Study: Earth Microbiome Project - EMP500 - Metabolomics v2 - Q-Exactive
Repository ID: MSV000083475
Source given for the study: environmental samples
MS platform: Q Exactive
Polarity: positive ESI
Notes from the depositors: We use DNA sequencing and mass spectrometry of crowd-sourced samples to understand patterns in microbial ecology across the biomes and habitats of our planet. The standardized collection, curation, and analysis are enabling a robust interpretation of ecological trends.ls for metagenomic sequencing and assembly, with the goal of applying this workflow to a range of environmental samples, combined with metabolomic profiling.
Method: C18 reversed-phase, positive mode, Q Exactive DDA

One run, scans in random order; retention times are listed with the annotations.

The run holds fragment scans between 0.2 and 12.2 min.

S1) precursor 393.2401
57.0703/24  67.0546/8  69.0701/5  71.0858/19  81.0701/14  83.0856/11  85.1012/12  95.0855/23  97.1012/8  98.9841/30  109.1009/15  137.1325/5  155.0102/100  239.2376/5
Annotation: Composition C19H38O6P+; not identified further. Likely class: Glycerophospholipids. Confidence 1.00. Observed at 379 s.
Chance of each structure for C19H37O6P [M+H]+: CPA(16:0/0:0), CCCCCCCCCCCCCCCC(=O)OCC1COP(=O)(O)O1, p=0.30; not listed, p=0.70
Assigned peaks: 239.2376 C16H31O+; 155.0102 C3H8O5P+; 137.1325 C10H17+; 109.1009 C8H13+; 98.9841 H4O4P+; 97.1012 C7H13+; 95.0855 C7H11+; 85.1012 C6H13+; 83.0856 C6H11+; 81.0701 C6H9+; 71.0858 C5H11+; 69.0701 C5H9+; 67.0546 C5H7+; 57.0703 C4H9+

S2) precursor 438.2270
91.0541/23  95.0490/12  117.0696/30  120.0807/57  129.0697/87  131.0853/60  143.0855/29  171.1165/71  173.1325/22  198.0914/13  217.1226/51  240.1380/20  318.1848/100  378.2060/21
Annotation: Composition C26H32NO5+; not identified further. Confidence 0.92. Observed at 344 s.
Assigned peaks: 378.2060 C24H28NO3+; 318.1848 C22H24NO+; 240.1380 C16H18NO+; 217.1226 C14H17O2+; 198.0914 C13H12NO+; 173.1325 C13H17+; 171.1165 C13H15+; 143.0855 C11H11+; 131.0853 C10H11+; 129.0697 C10H9+; 120.0807 C8H10N+; 117.0696 C9H9+; 95.0490 C6H7O+; 91.0541 C7H7+

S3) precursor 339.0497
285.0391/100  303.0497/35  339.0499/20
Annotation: Ion formula probably C18H11O7+. Confidence 0.89. Observed at 297 s.
Assigned peaks: 339.0499 C18H11O7+ precursor; 285.0391 C15H9O6+

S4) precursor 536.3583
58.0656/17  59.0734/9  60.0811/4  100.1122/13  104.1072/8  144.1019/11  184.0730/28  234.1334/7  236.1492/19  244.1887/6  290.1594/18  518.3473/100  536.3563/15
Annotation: C30H50NO7+; most likely C30H49NO7 as [M+H]+. No structure assigned. Confidence 0.83. Observed at 313 s.
Assigned peaks: 536.3563 C30H50NO7+ precursor; 518.3473 C30H48NO6+; 290.1594 C13H24NO6+; 236.1492 C10H22NO5+; 234.1334 C10H20NO5+; 184.0730 C9H12O4+•; 144.1019 C7H14NO2+; 104.1072 C5H14NO+; 100.1122 C6H14N+; 60.0811 C3H10N+; 58.0656 C3H8N+

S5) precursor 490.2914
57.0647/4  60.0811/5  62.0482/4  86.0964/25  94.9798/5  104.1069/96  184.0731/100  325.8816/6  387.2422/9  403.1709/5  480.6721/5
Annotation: Lipid: LPC 16:3 (C24H44NO7P, [M+H]+). Observed at 317 s.
Assigned peaks: 184.0731 C5H15NO4P+; 104.1069 C5H14NO+; 86.0964 C5H12N+; 60.0811 C3H10N+

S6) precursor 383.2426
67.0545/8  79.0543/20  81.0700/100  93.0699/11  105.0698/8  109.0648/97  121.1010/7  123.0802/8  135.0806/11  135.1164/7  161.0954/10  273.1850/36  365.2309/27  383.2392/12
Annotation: Composition C21H35O6+; not identified further. Confidence 0.99. Observed at 257 s.
Assigned peaks: 383.2392 C21H35O6+ precursor; 365.2309 C21H33O5+; 273.1850 C18H25O2+; 161.0954 C11H13O+; 135.1164 C10H15+; 135.0806 C9H11O+; 123.0802 C8H11O+; 121.1010 C9H13+; 109.0648 C7H9O+; 105.0698 C8H9+; 93.0699 C7H9+; 81.0700 C6H9+; 79.0543 C6H7+; 67.0545 C5H7+

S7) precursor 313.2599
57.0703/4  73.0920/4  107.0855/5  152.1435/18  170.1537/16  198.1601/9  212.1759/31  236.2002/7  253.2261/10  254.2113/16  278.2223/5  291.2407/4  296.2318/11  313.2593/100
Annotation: C16H33N4O2+; most likely C16H32N4O2 as [M+H]+. No structure assigned. Confidence 0.93. Observed at 232 s.
Assigned peaks: 313.2593 C16H33N4O2+ precursor; 278.2223 C16H28N3O+; 254.2113 C15H28NO2+; 236.2002 C15H26NO+; 212.1759 C11H22N3O+; 198.1601 C10H20N3O+; 170.1537 C10H20NO+; 152.1435 C10H18N+; 107.0855 C8H11+; 57.0703 C4H9+

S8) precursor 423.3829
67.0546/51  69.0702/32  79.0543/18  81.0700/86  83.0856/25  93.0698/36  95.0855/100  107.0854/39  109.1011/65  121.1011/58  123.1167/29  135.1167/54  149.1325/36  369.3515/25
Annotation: Composition C27H51O3+; not identified further. Confidence 0.99. Observed at 315 s.
Assigned peaks: 369.3515 C27H45+; 149.1325 C11H17+; 135.1167 C10H15+; 123.1167 C9H15+; 121.1011 C9H13+; 109.1011 C8H13+; 107.0854 C8H11+; 95.0855 C7H11+; 93.0698 C7H9+; 83.0856 C6H11+; 81.0700 C6H9+; 79.0543 C6H7+; 69.0702 C5H9+; 67.0546 C5H7+

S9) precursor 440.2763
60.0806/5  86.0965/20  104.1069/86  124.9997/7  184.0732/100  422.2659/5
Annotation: Level 3: LPC 12:0 | C20H42NO7P | [M+H]+. Observed at 305 s.
Assigned peaks: 422.2659 C20H41NO6P+; 184.0732 C5H15NO4P+; 124.9997 C2H6O4P+; 104.1069 C5H14NO+; 86.0965 C5H12N+; 60.0806 C3H10N+

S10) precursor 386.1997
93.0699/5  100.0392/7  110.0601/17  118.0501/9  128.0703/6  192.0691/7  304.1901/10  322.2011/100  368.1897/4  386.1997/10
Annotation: C19H32NO5S+ fits the precursor and fragments; [M+H]+ of C19H31NO5S. Structure not assigned. Observed at 248 s.
Assigned peaks: 386.1997 C19H32NO5S+ precursor; 368.1897 C19H30NO4S+; 322.2011 C18H28NO4+; 304.1901 C18H26NO3+; 192.0691 C7H14NO3S+; 128.0703 C6H10NO2+; 118.0501 C4H8NO3+; 110.0601 C6H8NO+; 100.0392 C4H6NO2+; 93.0699 C7H9+

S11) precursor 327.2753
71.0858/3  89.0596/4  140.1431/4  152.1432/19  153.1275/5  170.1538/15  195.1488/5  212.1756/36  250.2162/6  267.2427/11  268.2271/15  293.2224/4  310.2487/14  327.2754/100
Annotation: C17H35N4O2+; most likely C17H34N4O2 as [M+H]+. No structure assigned. Confidence 0.98. Observed at 257 s.
Assigned peaks: 327.2754 C17H35N4O2+ precursor; 310.2487 C17H32N3O2+; 268.2271 C16H30NO2+; 267.2427 C16H31N2O+; 250.2162 C16H28NO+; 212.1756 C11H22N3O+; 195.1488 C11H19N2O+; 170.1538 C10H20NO+; 153.1275 C10H17O+; 152.1432 C10H18N+; 140.1431 C9H18N+; 71.0858 C5H11+

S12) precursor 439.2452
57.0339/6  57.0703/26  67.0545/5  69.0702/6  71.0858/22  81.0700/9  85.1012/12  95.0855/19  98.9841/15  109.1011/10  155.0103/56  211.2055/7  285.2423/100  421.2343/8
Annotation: Composition C20H40O8P+; not identified further. Likely class: Glycerophospholipids. Confidence 0.97. Observed at 341 s.
Assigned peaks: 421.2343 C20H38O7P+; 285.2423 C17H33O3+; 211.2055 C14H27O+; 155.0103 C3H8O5P+; 109.1011 C8H13+; 98.9841 H4O4P+; 95.0855 C7H11+; 85.1012 C6H13+; 81.0700 C6H9+; 71.0858 C5H11+; 69.0702 C5H9+; 67.0545 C5H7+; 57.0703 C4H9+; 57.0339 C3H5O+

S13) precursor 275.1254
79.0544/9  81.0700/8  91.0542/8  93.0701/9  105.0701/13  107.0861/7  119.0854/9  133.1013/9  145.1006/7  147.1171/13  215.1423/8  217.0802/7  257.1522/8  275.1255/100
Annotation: Composition C14H20NaO4+; not identified further. This ion alone may not settle the call. Confidence 0.97. Observed at 237 s.
Assigned peaks: 275.1255 C14H20NaO4+ precursor; 147.1171 C11H15+; 145.1006 C11H13+; 133.1013 C10H13+; 119.0854 C9H11+; 107.0861 C8H11+; 105.0701 C8H9+; 93.0701 C7H9+; 91.0542 C7H7+; 81.0700 C6H9+; 79.0544 C6H7+

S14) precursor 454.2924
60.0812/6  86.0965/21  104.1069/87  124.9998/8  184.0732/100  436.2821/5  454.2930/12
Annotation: Fragments are those of a lysophosphatidylcholine. Mass fits LPC 13:0, C21H44NO7P, as [M+H]+. Observed at 321 s.
Assigned peaks: 454.2930 C21H45NO7P+ precursor; 436.2821 C21H43NO6P+; 184.0732 C5H15NO4P+; 124.9998 C2H6O4P+; 104.1069 C5H14NO+; 86.0965 C5H12N+; 60.0812 C3H10N+

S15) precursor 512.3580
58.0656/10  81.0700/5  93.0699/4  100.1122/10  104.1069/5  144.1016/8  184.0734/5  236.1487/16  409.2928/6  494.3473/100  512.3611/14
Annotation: C28H50NO7+; most likely C28H49NO7 as [M+H]+. No structure assigned. Confidence 0.93. Observed at 304 s.
Assigned peaks: 512.3611 C28H50NO7+ precursor; 494.3473 C28H48NO6+; 236.1487 C10H22NO5+; 144.1016 C7H14NO2+; 104.1069 C5H14NO+; 100.1122 C6H14N+; 93.0699 C7H9+; 81.0700 C6H9+; 58.0656 C3H8N+

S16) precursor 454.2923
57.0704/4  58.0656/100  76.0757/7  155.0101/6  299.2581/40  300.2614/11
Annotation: C21H45NO7P+; most likely C21H44NO7P as [M+H]+. No structure assigned. Likely class: Glycerophospholipids. Confidence 0.97. Observed at 355 s.
Chance of each structure for C21H44NO7P [M+H]+: CCC(C)CCCCCCCCCCC(=O)OCC(O)COP(=O)(O)OCCNC, p=0.14; CCCCCCCCCCCCCCC(=O)OCC(O)COP(=O)(O)OCCNC (in silico), p=0.12; not listed, p=0.74
Assigned peaks: 299.2581 C18H35O3+; 155.0101 C3H8O5P+; 76.0757 C3H10NO+; 58.0656 C3H8N+; 57.0704 C4H9+

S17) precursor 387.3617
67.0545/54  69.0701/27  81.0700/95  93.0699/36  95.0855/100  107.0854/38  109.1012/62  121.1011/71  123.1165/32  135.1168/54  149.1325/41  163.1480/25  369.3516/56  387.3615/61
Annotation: Composition C27H47O+; not identified further. Likely class: Steroids and steroid derivatives. Confidence 1.00. Observed at 316 s.
Chance of each structure for C27H46O [M+H]+: CC(CO)CC=CC(C)C1CCC2C3CCC4CCCCC4(C)C3CCC12C, p=0.11; Cholestan-3-One, CC(C)CCCC(C)C1CCC2C3CCC4CC(=O)CCC4(C)C3CCC12C, p=0.08; CCCC(=O)CCC(C)C1CCC2C3CCC4CCCCC4(C)C3CCC12C, p=0.04; not listed, p=0.77
Assigned peaks: 387.3615 C27H47O+ precursor; 369.3516 C27H45+; 163.1480 C12H19+; 149.1325 C11H17+; 135.1168 C10H15+; 123.1165 C9H15+; 121.1011 C9H13+; 109.1012 C8H13+; 107.0854 C8H11+; 95.0855 C7H11+; 93.0699 C7H9+; 81.0700 C6H9+; 69.0701 C5H9+; 67.0545 C5H7+

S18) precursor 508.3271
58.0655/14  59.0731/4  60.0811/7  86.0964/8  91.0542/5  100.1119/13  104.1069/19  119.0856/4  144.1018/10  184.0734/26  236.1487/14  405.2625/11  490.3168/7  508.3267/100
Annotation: The ion is best explained as C28H46NO7+. Observed at 293 s.
Assigned peaks: 508.3267 C28H46NO7+ precursor; 490.3168 C28H44NO6+; 405.2625 C24H37O5+; 236.1487 C10H22NO5+; 184.0734 C9H12O4+•; 144.1018 C7H14NO2+; 119.0856 C9H11+; 104.1069 C5H14NO+; 100.1119 C6H14N+; 91.0542 C7H7+; 86.0964 C5H12N+; 60.0811 C3H10N+; 58.0655 C3H8N+

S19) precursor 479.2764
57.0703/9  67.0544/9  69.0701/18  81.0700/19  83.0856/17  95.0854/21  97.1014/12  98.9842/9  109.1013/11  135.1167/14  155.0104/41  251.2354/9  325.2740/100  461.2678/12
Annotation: Composition C23H44O8P+; not identified further. Likely class: Glycerophospholipids. Confidence 0.91. Observed at 376 s.
Assigned peaks: 325.2740 C20H37O3+; 155.0104 C3H8O5P+; 135.1167 C10H15+; 109.1013 C8H13+; 98.9842 H4O4P+; 97.1014 C7H13+; 95.0854 C7H11+; 83.0856 C6H11+; 81.0700 C6H9+; 69.0701 C5H9+; 67.0544 C5H7+; 57.0703 C4H9+

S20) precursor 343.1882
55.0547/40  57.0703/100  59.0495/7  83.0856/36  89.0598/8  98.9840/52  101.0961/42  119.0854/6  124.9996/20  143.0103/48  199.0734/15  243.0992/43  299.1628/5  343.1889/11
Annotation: C14H32O7P+; most likely C14H31O7P as [M+H]+. No structure assigned. Likely class: Organic phosphoric acids and derivatives. Confidence 0.96. Observed at 283 s.
Chance of each structure for C14H31O7P [M+H]+: bis(2-butoxyethyl) 2-hydroxyethyl phosphate, CCCCOCCOP(=O)(OCCO)OCCOCCCC, p=0.30; CCCCOCCOCCOP(=O)(O)OCCOCCCC (in silico), p=0.11; not listed, p=0.59
Assigned peaks: 343.1889 C14H32O7P+ precursor; 243.0992 C8H20O6P+; 199.0734 C6H16O5P+; 143.0103 C2H8O5P+; 124.9996 C2H6O4P+; 119.0854 C9H11+; 101.0961 C6H13O+; 98.9840 H4O4P+; 89.0598 C4H9O2+; 83.0856 C6H11+; 59.0495 C3H7O+; 57.0703 C4H9+; 55.0547 C4H7+

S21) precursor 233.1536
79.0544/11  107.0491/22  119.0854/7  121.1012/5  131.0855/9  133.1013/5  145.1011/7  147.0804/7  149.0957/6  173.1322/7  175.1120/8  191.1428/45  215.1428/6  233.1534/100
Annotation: Composition C15H21O2+; not identified further. Confidence 0.99. Observed at 281 s.
Assigned peaks: 233.1534 C15H21O2+ precursor; 215.1428 C15H19O+; 191.1428 C13H19O+; 175.1120 C12H15O+; 173.1322 C13H17+; 149.0957 C10H13O+; 147.0804 C10H11O+; 145.1011 C11H13+; 133.1013 C10H13+; 131.0855 C10H11+; 121.1012 C9H13+; 119.0854 C9H11+; 107.0491 C7H7O+; 79.0544 C6H7+

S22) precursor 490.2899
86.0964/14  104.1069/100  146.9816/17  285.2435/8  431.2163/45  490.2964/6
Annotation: C22H46NO7P, seen as [M+Na]+: LPC 14:0. Branching and the place of the chain on the backbone are not determined. Belongs to lysophosphatidylcholine. Observed at 342 s.
Assigned peaks: 431.2163 C19H37NaO7P+; 146.9816 C2H5NaO4P+; 104.1069 C5H14NO+; 86.0964 C5H12N+

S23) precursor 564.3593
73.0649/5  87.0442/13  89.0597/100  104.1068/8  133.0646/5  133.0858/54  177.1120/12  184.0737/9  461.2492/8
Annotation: Composition C24H54NO13+; not identified further. Likely class: Organooxygen compounds. Confidence 1.00. Observed at 241 s.
Assigned peaks: 177.1120 C8H17O4+; 133.0858 C6H13O3+; 133.0646 C9H9O+; 89.0597 C4H9O2+; 87.0442 C4H7O2+; 73.0649 C4H9O+

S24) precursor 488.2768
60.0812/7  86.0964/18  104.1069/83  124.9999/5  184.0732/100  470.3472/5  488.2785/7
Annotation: lysophosphatidylcholine; LPC 16:4; C24H42NO7P; [M+H]+. Observed at 306 s.
Assigned peaks: 488.2785 C24H43NO7P+ precursor; 184.0732 C5H15NO4P+; 124.9999 C2H6O4P+; 104.1069 C5H14NO+; 86.0964 C5H12N+; 60.0812 C3H10N+

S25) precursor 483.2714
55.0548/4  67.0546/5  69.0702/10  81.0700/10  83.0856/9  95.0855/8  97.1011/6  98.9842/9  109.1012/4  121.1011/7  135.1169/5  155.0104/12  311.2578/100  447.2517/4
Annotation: C22H44O9P+; most likely C22H43O9P as [M+H]+. No structure assigned. Likely class: Glycerophospholipids. Confidence 0.96. Observed at 352 s.
Assigned peaks: 447.2517 C22H40O7P+; 311.2578 C19H35O3+; 155.0104 C3H8O5P+; 135.1169 C10H15+; 121.1011 C9H13+; 109.1012 C8H13+; 98.9842 H4O4P+; 97.1011 C7H13+; 95.0855 C7H11+; 83.0856 C6H11+; 81.0700 C6H9+; 69.0702 C5H9+; 67.0546 C5H7+; 55.0548 C4H7+

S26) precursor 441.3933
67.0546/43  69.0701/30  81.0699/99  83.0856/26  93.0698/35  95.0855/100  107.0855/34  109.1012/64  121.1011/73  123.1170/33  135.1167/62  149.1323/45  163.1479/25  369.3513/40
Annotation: C27H53O4+; most likely C27H52O4 as [M+H]+. No structure assigned. Confidence 0.95. Observed at 301 s.
Assigned peaks: 369.3513 C27H45+; 163.1479 C12H19+; 149.1323 C11H17+; 135.1167 C10H15+; 123.1170 C9H15+; 121.1011 C9H13+; 109.1012 C8H13+; 107.0855 C8H11+; 95.0855 C7H11+; 93.0698 C7H9+; 83.0856 C6H11+; 81.0699 C6H9+; 69.0701 C5H9+; 67.0546 C5H7+

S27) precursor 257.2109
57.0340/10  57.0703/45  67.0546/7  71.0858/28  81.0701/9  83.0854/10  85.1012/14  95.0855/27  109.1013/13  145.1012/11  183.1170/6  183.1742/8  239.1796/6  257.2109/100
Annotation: Composition C15H29O3+; not identified further. Likely class: Glycerolipids. Confidence 1.00. Observed at 306 s.
Assigned peaks: 257.2109 C15H29O3+ precursor; 183.1742 C12H23O+; 109.1013 C8H13+; 95.0855 C7H11+; 85.1012 C6H13+; 83.0854 C6H11+; 81.0701 C6H9+; 71.0858 C5H11+; 67.0546 C5H7+; 57.0703 C4H9+; 57.0340 C3H5O+

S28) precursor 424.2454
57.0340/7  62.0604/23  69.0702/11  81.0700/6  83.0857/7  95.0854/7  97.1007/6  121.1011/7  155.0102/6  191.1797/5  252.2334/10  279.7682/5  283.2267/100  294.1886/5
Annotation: lysophosphatidylethanolamine; LPE 14:1; C19H38NO7P; [M+H]+. The chain is known only by its carbons and double bonds. Observed at 322 s.
Assigned peaks: 283.2267 C17H31O3+; 191.1797 C14H23+; 155.0102 C3H8O5P+; 121.1011 C9H13+; 97.1007 C7H13+; 95.0854 C7H11+; 83.0857 C6H11+; 81.0700 C6H9+; 69.0702 C5H9+; 62.0604 C2H8NO+; 57.0340 C3H5O+

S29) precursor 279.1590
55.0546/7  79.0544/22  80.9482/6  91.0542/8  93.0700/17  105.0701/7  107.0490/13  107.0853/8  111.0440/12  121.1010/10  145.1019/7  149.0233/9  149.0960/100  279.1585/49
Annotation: Composition C16H23O4+; not identified further. Confidence 0.99. Observed at 294 s.
Chance of each structure for C16H22O4 [M+H]+: CCC=CC=CC1(C)OC(CC(C)C)=C(C(=O)O)C1=O, p=0.14; not listed, p=0.86
Assigned peaks: 279.1585 C16H23O4+ precursor; 149.0960 C10H13O+; 149.0233 C8H5O3+; 145.1019 C11H13+; 121.1010 C9H13+; 111.0440 C6H7O2+; 107.0853 C8H11+; 107.0490 C7H7O+; 105.0701 C8H9+; 93.0700 C7H9+; 91.0542 C7H7+; 79.0544 C6H7+; 55.0546 C4H7+

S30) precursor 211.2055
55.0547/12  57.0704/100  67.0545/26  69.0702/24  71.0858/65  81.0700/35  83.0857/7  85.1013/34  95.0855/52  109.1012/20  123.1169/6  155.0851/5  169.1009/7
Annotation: Composition C14H27O+; not identified further. Likely class: Fatty Acyls. Confidence 1.00. Observed at 363 s.
Assigned peaks: 123.1169 C9H15+; 109.1012 C8H13+; 95.0855 C7H11+; 85.1013 C6H13+; 83.0857 C6H11+; 81.0700 C6H9+; 71.0858 C5H11+; 69.0702 C5H9+; 67.0545 C5H7+; 57.0704 C4H9+; 55.0547 C4H7+

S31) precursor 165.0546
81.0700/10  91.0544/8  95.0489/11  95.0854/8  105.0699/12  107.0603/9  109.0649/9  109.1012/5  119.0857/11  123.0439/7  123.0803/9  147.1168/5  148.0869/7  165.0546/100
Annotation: Composition C9H9O3+; not identified further. Confidence 1.00. Observed at 284 s.
Assigned peaks: 165.0546 C9H9O3+ precursor; 123.0439 C7H7O2+; 109.0649 C7H9O+; 95.0489 C6H7O+; 91.0544 C7H7+; 81.0700 C6H9+

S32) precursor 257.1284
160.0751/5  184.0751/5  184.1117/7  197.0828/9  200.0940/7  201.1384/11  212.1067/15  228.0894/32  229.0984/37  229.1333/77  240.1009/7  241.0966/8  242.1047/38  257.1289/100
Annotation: Composition C15H17N2O2+; not identified further. Confidence 1.00. Observed at 258 s.
Assigned peaks: 257.1289 C15H17N2O2+ precursor; 242.1047 C14H14N2O2+•; 241.0966 C14H13N2O2+; 240.1009 C15H14NO2+; 229.1333 C14H17N2O+; 228.0894 C13H12N2O2+•; 212.1067 C14H14NO+; 201.1384 C13H17N2+; 197.0828 C13H11NO+•; 184.1117 C13H14N+; 184.0751 C12H10NO+; 160.0751 C10H10NO+
